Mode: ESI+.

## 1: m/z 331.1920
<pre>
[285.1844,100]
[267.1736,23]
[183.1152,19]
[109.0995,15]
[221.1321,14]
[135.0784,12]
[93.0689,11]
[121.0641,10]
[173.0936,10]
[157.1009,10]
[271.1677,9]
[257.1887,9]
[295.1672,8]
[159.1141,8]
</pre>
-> Assigned ions: 285.1844 C19H25O2+, 267.1736 C19H23O+, 183.1152 C14H15+, 109.0995 C8H13+. Ion C20H27O4+, likely [M+H]+ of C20H26O4; structure open. Confidence 0.81. Eluted at 5.3 min.

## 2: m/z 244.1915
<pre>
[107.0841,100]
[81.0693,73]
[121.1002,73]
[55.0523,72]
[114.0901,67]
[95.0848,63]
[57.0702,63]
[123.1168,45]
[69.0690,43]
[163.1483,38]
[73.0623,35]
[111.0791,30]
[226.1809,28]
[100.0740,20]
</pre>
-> Fragments: 121.1002 C9H13+, 114.0901 C6H12NO+, 107.0841 C8H11+, 81.0693 C6H9+. Ion formula C13H26NO3+; adduct and structure open. Confidence 0.99. Eluted at 4.7 min.

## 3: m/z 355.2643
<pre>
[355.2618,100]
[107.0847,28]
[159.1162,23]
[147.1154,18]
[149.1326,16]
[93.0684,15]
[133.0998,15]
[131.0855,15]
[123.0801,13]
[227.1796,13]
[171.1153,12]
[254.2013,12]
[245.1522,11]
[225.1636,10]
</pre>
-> Fragments: 159.1162 C12H15+, 147.1154 C11H15+, 133.0998 C10H13+, 131.0855 C10H11+, 107.0847 C8H11+, 93.0684 C7H9+. Ion formula C24H35O2+; adduct and structure open. Confidence 0.99. Eluted at 5.6 min.

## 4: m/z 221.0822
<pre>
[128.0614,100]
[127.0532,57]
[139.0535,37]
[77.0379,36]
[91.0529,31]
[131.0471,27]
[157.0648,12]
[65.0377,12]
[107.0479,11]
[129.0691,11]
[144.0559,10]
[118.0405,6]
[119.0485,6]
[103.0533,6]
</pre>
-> Ion formula C12H13O4+; adduct and structure open. Confidence 1.00. Eluted at 5.8 min.

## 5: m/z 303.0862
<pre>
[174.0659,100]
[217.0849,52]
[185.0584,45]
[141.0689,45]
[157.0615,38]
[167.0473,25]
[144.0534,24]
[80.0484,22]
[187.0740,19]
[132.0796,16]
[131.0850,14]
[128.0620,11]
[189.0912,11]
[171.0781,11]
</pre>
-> Ion formula C14H16NaO6+; adduct and structure open. Another ion of the same compound would help confirm this. Confidence 0.92. Eluted at 4.6 min.

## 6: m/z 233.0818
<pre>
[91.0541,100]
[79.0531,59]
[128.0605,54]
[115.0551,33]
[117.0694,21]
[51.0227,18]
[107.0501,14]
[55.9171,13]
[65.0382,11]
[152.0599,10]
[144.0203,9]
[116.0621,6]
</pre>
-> Main product ions: 91.0541 C7H7+, 79.0531 C6H7+. Ion formula C13H13O4+; adduct and structure open. Confidence 0.97. Eluted at 4.6 min.
Structure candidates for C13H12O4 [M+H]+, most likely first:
  Goniothalenol, O=C1C=CC2OC(c3ccccc3)C(O)C2O1, p=16%
  not listed, p=84%

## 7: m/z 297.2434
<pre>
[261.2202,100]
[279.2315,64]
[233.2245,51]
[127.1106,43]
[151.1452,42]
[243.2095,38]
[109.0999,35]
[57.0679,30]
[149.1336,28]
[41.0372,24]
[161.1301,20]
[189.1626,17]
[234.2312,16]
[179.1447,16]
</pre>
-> Main product ions: 279.2315 C18H31O2+, 261.2202 C18H29O+, 233.2245 C17H29+, 127.1106 C8H15O+. Ion formula C18H33O3+; adduct and structure open. Confidence 1.00. Eluted at 5.8 min.

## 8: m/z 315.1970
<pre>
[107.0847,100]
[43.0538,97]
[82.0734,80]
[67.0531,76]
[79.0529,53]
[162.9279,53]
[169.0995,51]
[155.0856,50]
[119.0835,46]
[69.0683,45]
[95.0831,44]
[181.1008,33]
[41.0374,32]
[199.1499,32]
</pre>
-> Fragments: 107.0847 C8H11+, 79.0529 C6H7+, 67.0531 C5H7+, 43.0538 C3H7+. Ion formula C20H27O3+; adduct and structure open. Confidence 0.98. Eluted at 5.0 min.

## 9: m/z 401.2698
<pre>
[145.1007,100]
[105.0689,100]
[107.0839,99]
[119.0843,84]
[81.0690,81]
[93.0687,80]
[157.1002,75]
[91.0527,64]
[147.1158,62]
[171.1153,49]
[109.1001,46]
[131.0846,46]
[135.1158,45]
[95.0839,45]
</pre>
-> Fragment formulas: 145.1007 C11H13+, 105.0689 C8H9+. Ion formula C25H37O4+; adduct and structure open. Confidence 1.00. Eluted at 6.4 min.

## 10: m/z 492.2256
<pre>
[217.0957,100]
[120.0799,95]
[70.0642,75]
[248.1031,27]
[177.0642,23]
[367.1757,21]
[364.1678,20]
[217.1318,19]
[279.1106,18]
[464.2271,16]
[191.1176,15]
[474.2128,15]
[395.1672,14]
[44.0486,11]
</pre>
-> Fragments: 217.0957 C12H13N2O2+, 120.0799 C8H10N+. Ion C26H30N5O5+, likely [M+H]+ of C26H29N5O5; structure open. Likely class: Carboxylic acids and derivatives. Confidence 0.97. Eluted at 4.9 min.
Structure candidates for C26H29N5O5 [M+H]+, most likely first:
  CC1NC(=O)CNC(=O)c2ccccc2NC(=O)C2CCCN2C(=O)C(Cc2ccccc2)NC1=O (in silico), p=16%
  not listed, p=84%

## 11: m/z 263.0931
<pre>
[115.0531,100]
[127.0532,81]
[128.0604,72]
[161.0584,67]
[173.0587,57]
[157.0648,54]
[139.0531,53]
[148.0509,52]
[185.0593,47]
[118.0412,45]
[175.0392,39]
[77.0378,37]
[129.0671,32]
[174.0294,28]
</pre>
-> Ion C14H15O5+, likely [M+H]+ of C14H14O5; structure open. Likely class: Coumarins and derivatives. Confidence 0.95. Eluted at 6.4 min.

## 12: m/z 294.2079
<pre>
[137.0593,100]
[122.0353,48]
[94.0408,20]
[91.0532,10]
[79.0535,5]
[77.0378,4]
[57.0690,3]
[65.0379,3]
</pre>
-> Diagnostic: 91.0532 benzyl/tropylium. Level 2: Nonivamide | C17H27NO3 | [M+H]+ | CCCCCCCCC(=O)NCc1ccc(O)c(OC)c1 The isomer Nordihydrocapsaicin (COc1cc(CNC(=O)CCCCCC(C)C)ccc1O) fits about as well. Class: Benzenoids / Phenols. Eluted at 6.2 min.

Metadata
Source: Aspergillus parvulus
Acquired on: 6545 Q-TOF LC/MS
Strain: IBT 22039
Setting: agar plate screening
Medium: malt extract autolysate agar
Title: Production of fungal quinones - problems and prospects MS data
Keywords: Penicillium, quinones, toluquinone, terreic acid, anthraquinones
